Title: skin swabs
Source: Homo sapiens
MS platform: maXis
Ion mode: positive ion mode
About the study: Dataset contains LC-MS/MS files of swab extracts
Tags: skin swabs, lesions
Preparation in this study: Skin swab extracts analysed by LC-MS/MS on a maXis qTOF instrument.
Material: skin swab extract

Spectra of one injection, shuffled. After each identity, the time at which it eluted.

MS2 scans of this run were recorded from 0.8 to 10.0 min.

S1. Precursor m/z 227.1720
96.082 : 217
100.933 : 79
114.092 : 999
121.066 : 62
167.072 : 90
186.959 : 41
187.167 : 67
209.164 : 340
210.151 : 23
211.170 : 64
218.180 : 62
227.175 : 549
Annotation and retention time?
Ion formula C12H23N2O2+; adduct and structure open. tR 167 s.
Assigned peaks: 96.082 C6H10N+; 114.092 C6H12NO+; 121.066 C8H9O+; 209.164 C12H21N2O+; 227.175 precursor

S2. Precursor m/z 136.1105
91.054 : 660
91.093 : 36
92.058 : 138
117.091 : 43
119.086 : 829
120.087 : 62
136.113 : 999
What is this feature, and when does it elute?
Ion formula C9H14N+; adduct and structure open. Likely class: Benzene and substituted derivatives. tR 100 s.
Assigned peaks: 91.054 C7H7+; 119.086 C9H11+; 136.113 precursor

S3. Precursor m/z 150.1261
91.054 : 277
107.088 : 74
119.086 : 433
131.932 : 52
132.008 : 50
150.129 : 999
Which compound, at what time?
Ion formula C10H16N+; adduct and structure open. tR 150 s.
Assigned peaks: 91.054 C7H7+; 119.086 C9H11+; 150.129 precursor

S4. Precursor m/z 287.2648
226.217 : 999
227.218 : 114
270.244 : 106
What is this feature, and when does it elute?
Likely formula C16H34N2O2 ([M+H]+, ion C16H35N2O2+). tR 271 s.
Assigned peaks: 226.217 C14H28NO+; 270.244 C16H32NO2+
Possible structures for C16H34N2O2 [M+H]+ (probability): N-[2-(2-hydroxyethylamino)ethyl]dodecanamide, CCCCCCCCCCCC(=O)NCCNCCO: 0.47; N-(2-aminoethyl)-N-(2-hydroxyethyl)dodecanamide, CCCCCCCCCCCC(=O)N(CCN)CCO: 0.05; not listed: 0.48

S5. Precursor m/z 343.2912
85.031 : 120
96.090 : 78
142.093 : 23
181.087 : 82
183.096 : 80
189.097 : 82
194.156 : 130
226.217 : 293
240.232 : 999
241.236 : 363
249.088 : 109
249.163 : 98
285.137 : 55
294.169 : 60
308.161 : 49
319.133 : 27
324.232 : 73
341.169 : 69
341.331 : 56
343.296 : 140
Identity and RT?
Ion formula C19H39N2O3+; adduct and structure open. tR 280 s.
Assigned peaks: 181.087 C10H13O3+; 226.217 C14H28NO+; 240.232 C15H30NO+; 343.296 precursor
